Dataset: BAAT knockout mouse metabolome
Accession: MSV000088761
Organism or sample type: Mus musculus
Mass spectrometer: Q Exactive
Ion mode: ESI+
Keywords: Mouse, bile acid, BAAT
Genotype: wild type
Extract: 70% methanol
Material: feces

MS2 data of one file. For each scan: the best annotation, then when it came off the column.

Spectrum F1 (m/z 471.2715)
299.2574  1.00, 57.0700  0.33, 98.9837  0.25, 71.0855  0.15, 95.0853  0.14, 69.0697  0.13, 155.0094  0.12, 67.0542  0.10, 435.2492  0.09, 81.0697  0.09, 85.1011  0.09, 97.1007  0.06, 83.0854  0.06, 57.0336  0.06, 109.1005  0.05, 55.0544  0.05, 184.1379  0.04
[M+H]+ of LPG 15:0, C21H43O9P. Confidence 0.93. tR 8.59 min.
Fragment ions: 55.0544 = C4H7+; 57.0336 = C3H5O+; 57.0700 = C4H9+; 67.0542 = C5H7+; 69.0697 = C5H9+; 71.0855 = C5H11+; 81.0697 = C6H9+; 83.0854 = C6H11+; 85.1011 = C6H13+; 95.0853 = C7H11+; 97.1007 = C7H13+; 98.9837 = H4O4P+; 109.1005 = C8H13+; 155.0094 = C3H8O5P+; 299.2574 = C18H35O3+; 435.2492 = C21H40O7P+ loss of 2 H2O

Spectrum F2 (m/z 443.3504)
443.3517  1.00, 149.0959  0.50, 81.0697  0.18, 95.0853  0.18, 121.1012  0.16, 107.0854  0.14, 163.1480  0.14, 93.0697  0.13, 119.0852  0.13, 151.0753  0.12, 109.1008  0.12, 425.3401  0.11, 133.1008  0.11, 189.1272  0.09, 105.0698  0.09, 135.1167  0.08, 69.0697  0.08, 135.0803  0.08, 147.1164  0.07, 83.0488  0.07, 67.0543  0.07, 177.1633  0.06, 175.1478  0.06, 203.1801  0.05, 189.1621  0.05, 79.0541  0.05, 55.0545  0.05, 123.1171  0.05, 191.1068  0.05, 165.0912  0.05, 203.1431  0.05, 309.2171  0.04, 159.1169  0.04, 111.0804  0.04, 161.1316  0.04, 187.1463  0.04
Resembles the [M+H]+ spectrum of 11-oxo-alpha-amyrin (CC1CCC2(C)CCC3(C)C(=CC(=O)C4C5(C)CCC(O)C(C)(C)C5CCC43C)C2C1C, m/z 441.3727); the precursor differs by +O -CH2. Ion C29H47O3+, neutral C29H46O3. The formula is firmer than the structure. tR 7.10 min.
Fragment ions: 55.0545 = C4H7+; 67.0543 = C5H7+; 69.0697 = C5H9+; 79.0541 = C6H7+; 81.0697 = C6H9+; 83.0488 = C5H7O+; 93.0697 = C7H9+; 95.0853 = C7H11+; 105.0698 = C8H9+; 107.0854 = C8H11+; 109.1008 = C8H13+; 111.0804 = C7H11O+; 119.0852 = C9H11+; 121.1012 = C9H13+; 123.1171 = C9H15+; 133.1008 = C10H13+; 135.0803 = C9H11O+; 135.1167 = C10H15+; 147.1164 = C11H15+; 149.0959 = C10H13O+; 151.0753 = C9H11O2+; 159.1169 = C12H15+; 161.1316 = C12H17+; 163.1480 = C12H19+; 165.0912 = C10H13O2+; 175.1478 = C13H19+; 177.1633 = C13H21+; 189.1272 = C13H17O+; 443.3517 = precursor

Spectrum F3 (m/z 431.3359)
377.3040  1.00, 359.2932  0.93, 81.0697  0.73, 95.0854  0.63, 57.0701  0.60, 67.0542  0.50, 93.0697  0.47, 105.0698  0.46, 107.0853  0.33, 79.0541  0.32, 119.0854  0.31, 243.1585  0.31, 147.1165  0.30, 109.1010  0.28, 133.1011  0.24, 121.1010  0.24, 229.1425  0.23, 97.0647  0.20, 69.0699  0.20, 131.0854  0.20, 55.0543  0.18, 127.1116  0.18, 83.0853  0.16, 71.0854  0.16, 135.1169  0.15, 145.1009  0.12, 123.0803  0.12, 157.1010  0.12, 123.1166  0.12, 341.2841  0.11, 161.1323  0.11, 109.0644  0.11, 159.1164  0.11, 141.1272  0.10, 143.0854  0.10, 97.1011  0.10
C24H47O6+; most likely C24H46O6 as [M+H]+. No structure assigned. Confidence 0.97. tR 6.06 min.
Fragment ions: 55.0543 = C4H7+; 57.0701 = C4H9+; 67.0542 = C5H7+; 69.0699 = C5H9+; 71.0854 = C5H11+; 79.0541 = C6H7+; 81.0697 = C6H9+; 83.0853 = C6H11+; 93.0697 = C7H9+; 95.0854 = C7H11+; 97.0647 = C6H9O+; 97.1011 = C7H13+; 105.0698 = C8H9+; 107.0853 = C8H11+; 109.0644 = C7H9O+; 109.1010 = C8H13+; 119.0854 = C9H11+; 121.1010 = C9H13+; 123.0803 = C8H11O+; 123.1166 = C9H15+; 127.1116 = C8H15O+; 131.0854 = C10H11+; 133.1011 = C10H13+; 135.1169 = C10H15+; 141.1272 = C9H17O+; 143.0854 = C11H11+; 145.1009 = C11H13+; 147.1165 = C11H15+; 157.1010 = C12H13+; 159.1164 = C12H15+; 161.1323 = C12H17+; 229.1425 = C12H21O4+; 243.1585 = C13H23O4+; 341.2841 = C24H37O+ loss of H10O5; 359.2932 = C24H39O2+ loss of H8O4; 377.3040 = C24H41O3+ loss of 3 H2O

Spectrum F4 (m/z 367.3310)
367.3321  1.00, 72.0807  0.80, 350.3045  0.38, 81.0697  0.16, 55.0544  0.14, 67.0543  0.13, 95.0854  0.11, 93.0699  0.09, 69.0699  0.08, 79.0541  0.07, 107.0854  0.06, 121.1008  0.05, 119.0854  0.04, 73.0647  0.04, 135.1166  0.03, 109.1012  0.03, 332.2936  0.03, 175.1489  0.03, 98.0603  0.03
C22H43N2O2+; most likely C22H42N2O2 as [M+H]+. No structure assigned. Confidence 0.92. tR 6.17 min.
Fragment ions: 55.0544 = C4H7+; 67.0543 = C5H7+; 69.0699 = C5H9+; 72.0807 = C4H10N+; 73.0647 = C4H9O+; 79.0541 = C6H7+; 81.0697 = C6H9+; 93.0699 = C7H9+; 95.0854 = C7H11+; 98.0603 = C5H8NO+; 107.0854 = C8H11+; 109.1012 = C8H13+; 119.0854 = C9H11+; 121.1008 = C9H13+; 135.1166 = C10H15+; 332.2936 = C22H38NO+ loss of H2O + NH3; 350.3045 = C22H40NO2+ loss of NH3; 367.3321 = precursor

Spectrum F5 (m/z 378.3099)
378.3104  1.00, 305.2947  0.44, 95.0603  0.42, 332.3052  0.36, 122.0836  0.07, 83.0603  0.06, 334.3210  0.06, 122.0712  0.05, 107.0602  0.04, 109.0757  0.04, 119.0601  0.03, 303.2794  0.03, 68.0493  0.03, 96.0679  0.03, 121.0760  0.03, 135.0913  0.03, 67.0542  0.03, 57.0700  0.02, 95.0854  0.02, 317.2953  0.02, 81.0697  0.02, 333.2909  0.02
Ion C22H40N3O2+; neutral C22H39N3O2, RDBE 5; structure open. tR 6.09 min.
Fragment ions: 57.0700 = C4H9+; 67.0542 = C5H7+; 68.0493 = C4H6N+; 81.0697 = C6H9+; 83.0603 = C4H7N2+; 95.0603 = C5H7N2+; 95.0854 = C7H11+; 107.0602 = C6H7N2+; 109.0757 = C6H9N2+; 119.0601 = C7H7N2+; 121.0760 = C7H9N2+; 122.0712 = C6H8N3+; 122.0836 = C7H10N2+•; 135.0913 = C8H11N2+; 303.2794 = C20H35N2+ loss of C2H5NO2; 305.2947 = C20H37N2+ loss of C2H3NO2; 317.2953 = C21H37N2+ loss of CH3NO2; 332.3052 = C21H38N3+ loss of CH2O2; 334.3210 = C21H40N3+ loss of CO2; 378.3104 = precursor

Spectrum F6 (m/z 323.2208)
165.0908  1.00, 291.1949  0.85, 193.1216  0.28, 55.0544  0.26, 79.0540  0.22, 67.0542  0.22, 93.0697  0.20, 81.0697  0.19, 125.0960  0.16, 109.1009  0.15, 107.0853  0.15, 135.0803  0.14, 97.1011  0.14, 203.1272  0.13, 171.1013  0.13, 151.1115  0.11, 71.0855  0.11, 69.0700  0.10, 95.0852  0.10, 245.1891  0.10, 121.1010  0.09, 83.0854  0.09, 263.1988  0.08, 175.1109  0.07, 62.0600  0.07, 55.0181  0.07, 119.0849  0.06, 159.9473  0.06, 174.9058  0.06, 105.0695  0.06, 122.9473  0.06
Ion formula C19H31O4+; adduct and structure open. Class: Fatty Acyls. Confidence 0.98. tR 7.76 min.
Fragment ions: 55.0181 = C3H3O+; 55.0544 = C4H7+; 67.0542 = C5H7+; 69.0700 = C5H9+; 71.0855 = C5H11+; 79.0540 = C6H7+; 81.0697 = C6H9+; 83.0854 = C6H11+; 93.0697 = C7H9+; 95.0852 = C7H11+; 97.1011 = C7H13+; 105.0695 = C8H9+; 107.0853 = C8H11+; 109.1009 = C8H13+; 119.0849 = C9H11+; 121.1010 = C9H13+; 125.0960 = C8H13O+; 135.0803 = C9H11O+; 151.1115 = C10H15O+; 165.0908 = C10H13O2+; 171.1013 = C9H15O3+; 175.1109 = C12H15O+; 193.1216 = C12H17O2+; 203.1272 = C10H19O4+; 245.1891 = C17H25O+ loss of C2H6O3; 291.1949 = C18H27O3+ loss of CH4O

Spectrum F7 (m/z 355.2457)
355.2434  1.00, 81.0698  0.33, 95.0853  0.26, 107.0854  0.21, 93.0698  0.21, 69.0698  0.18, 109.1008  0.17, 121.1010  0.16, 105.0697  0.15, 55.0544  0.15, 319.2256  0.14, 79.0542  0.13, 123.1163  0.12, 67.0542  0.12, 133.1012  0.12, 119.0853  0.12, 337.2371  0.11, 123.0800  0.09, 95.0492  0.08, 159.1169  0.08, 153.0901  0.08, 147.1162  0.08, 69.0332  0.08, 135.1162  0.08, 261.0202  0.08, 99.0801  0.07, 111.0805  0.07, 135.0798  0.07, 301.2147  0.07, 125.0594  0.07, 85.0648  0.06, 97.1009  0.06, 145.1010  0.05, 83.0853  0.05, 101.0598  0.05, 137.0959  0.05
Level 3: C20H34O5 | [M+H]+ | CC1CCC2(CO)C(C(=O)O)=CCCC2C1(C)CCC(CO)CCO or isomer. Belongs to Lipids and lipid-like molecules > Prenol lipids. tR 5.34 min.
Fragment ions: 55.0544 = C4H7+; 67.0542 = C5H7+; 69.0698 = C5H9+; 79.0542 = C6H7+; 81.0698 = C6H9+; 83.0853 = C6H11+; 85.0648 = C5H9O+; 93.0698 = C7H9+; 95.0853 = C7H11+; 105.0697 = C8H9+; 107.0854 = C8H11+; 109.1008 = C8H13+; 111.0805 = C7H11O+; 119.0853 = C9H11+; 121.1010 = C9H13+; 123.1163 = C9H15+; 125.0594 = C7H9O2+; 133.1012 = C10H13+; 135.1162 = C10H15+; 145.1010 = C11H13+; 147.1162 = C11H15+; 159.1169 = C12H15+; 355.2434 = precursor

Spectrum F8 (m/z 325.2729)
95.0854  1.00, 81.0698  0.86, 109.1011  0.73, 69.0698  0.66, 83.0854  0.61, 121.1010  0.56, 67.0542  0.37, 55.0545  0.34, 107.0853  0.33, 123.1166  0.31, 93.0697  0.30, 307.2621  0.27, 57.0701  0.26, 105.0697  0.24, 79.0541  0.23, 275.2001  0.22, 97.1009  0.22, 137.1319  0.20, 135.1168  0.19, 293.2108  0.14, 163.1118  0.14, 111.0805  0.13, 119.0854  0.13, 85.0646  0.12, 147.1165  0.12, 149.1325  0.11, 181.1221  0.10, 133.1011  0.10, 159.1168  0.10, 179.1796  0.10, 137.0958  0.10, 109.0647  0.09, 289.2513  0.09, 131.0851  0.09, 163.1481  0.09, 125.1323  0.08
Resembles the [M+H]+ spectrum of FA 18:1 (m/z 283.2632); the precursor differs by +C2H2O. Formula C20H36O3, [M+H]+. Treat the relationship as a lead only. tR 6.18 min.
Fragment ions: 55.0545 = C4H7+; 57.0701 = C4H9+; 67.0542 = C5H7+; 69.0698 = C5H9+; 79.0541 = C6H7+; 81.0698 = C6H9+; 83.0854 = C6H11+; 85.0646 = C5H9O+; 93.0697 = C7H9+; 95.0854 = C7H11+; 97.1009 = C7H13+; 107.0853 = C8H11+; 109.0647 = C7H9O+; 109.1011 = C8H13+; 111.0805 = C7H11O+; 119.0854 = C9H11+; 121.1010 = C9H13+; 123.1166 = C9H15+; 133.1011 = C10H13+; 135.1168 = C10H15+; 137.0958 = C9H13O+; 137.1319 = C10H17+; 147.1165 = C11H15+; 149.1325 = C11H17+; 163.1118 = C11H15O+; 163.1481 = C12H19+; 181.1221 = C11H17O2+; 289.2513 = C20H33O+ loss of 2 H2O; 307.2621 = C20H35O2+ loss of H2O

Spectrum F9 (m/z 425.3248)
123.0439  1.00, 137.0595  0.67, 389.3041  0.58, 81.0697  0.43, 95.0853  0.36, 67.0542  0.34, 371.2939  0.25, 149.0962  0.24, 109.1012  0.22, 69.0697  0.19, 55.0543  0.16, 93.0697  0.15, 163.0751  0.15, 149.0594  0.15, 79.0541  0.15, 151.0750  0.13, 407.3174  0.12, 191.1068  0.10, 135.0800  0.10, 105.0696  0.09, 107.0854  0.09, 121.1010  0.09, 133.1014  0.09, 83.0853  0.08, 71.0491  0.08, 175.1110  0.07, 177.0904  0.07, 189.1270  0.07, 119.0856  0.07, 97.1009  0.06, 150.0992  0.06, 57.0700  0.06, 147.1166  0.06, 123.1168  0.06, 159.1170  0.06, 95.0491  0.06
C25H45O5+; most likely C25H44O5 as [M+H]+. No structure assigned. Confidence 0.97. tR 6.58 min.
Fragment ions: 55.0543 = C4H7+; 57.0700 = C4H9+; 67.0542 = C5H7+; 69.0697 = C5H9+; 71.0491 = C4H7O+; 79.0541 = C6H7+; 81.0697 = C6H9+; 83.0853 = C6H11+; 93.0697 = C7H9+; 95.0491 = C6H7O+; 95.0853 = C7H11+; 97.1009 = C7H13+; 105.0696 = C8H9+; 107.0854 = C8H11+; 109.1012 = C8H13+; 119.0856 = C9H11+; 121.1010 = C9H13+; 123.0439 = C7H7O2+; 123.1168 = C9H15+; 133.1014 = C10H13+; 135.0800 = C9H11O+; 137.0595 = C8H9O2+; 147.1166 = C11H15+; 149.0594 = C9H9O2+; 149.0962 = C10H13O+; 151.0750 = C9H11O2+; 159.1170 = C12H15+; 163.0751 = C10H11O2+; 175.1110 = C12H15O+; 177.0904 = C11H13O2+; 189.1270 = C13H17O+; 191.1068 = C12H15O2+; 371.2939 = C25H39O2+ loss of 3 H2O; 389.3041 = C25H41O3+ loss of 2 H2O

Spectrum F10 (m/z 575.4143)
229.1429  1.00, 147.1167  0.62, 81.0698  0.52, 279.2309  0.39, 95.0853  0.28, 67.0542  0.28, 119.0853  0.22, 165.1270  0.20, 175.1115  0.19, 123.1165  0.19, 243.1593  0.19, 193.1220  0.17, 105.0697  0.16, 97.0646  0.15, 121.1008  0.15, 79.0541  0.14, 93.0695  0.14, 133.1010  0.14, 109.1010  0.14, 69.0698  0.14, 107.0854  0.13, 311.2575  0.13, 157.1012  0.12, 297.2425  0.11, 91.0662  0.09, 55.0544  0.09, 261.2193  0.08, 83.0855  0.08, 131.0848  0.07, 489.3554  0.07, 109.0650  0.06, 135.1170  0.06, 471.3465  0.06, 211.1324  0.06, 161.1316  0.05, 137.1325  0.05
C31H59O9+; most likely C31H58O9 as [M+H]+. No structure assigned. Class: Fatty Acyls. Confidence 0.97. tR 6.69 min.
Fragment ions: 55.0544 = C4H7+; 67.0542 = C5H7+; 69.0698 = C5H9+; 79.0541 = C6H7+; 81.0698 = C6H9+; 83.0855 = C6H11+; 93.0695 = C7H9+; 95.0853 = C7H11+; 97.0646 = C6H9O+; 105.0697 = C8H9+; 107.0854 = C8H11+; 109.0650 = C7H9O+; 109.1010 = C8H13+; 119.0853 = C9H11+; 121.1008 = C9H13+; 123.1165 = C9H15+; 131.0848 = C10H11+; 133.1010 = C10H13+; 135.1170 = C10H15+; 137.1325 = C10H17+; 147.1167 = C11H15+; 157.1012 = C12H13+; 161.1316 = C12H17+; 165.1270 = C11H17O+; 175.1115 = C12H15O+; 193.1220 = C12H17O2+; 211.1324 = C12H19O3+; 229.1429 = C12H21O4+; 243.1593 = C13H23O4+; 279.2309 = C18H31O2+; 297.2425 = C18H33O3+; 311.2575 = C19H35O3+; 471.3465 = C30H47O4+; 489.3554 = C30H49O5+ loss of CH10O4

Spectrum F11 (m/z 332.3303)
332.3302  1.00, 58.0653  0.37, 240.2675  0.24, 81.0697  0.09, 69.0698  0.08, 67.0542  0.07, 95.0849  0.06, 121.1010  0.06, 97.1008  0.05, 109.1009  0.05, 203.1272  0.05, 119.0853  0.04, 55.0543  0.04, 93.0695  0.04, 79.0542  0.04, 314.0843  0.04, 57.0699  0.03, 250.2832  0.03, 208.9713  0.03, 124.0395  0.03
Ion formula C23H42N+; adduct and structure open. Class: Benzene and substituted derivatives. Confidence 0.97. tR 6.81 min.
Fragment ions: 55.0543 = C4H7+; 57.0699 = C4H9+; 58.0653 = C3H8N+; 67.0542 = C5H7+; 69.0698 = C5H9+; 79.0542 = C6H7+; 81.0697 = C6H9+; 93.0695 = C7H9+; 95.0849 = C7H11+; 97.1008 = C7H13+; 109.1009 = C8H13+; 119.0853 = C9H11+; 121.1010 = C9H13+; 240.2675 = C16H34N+ loss of C7H8; 332.3302 = precursor
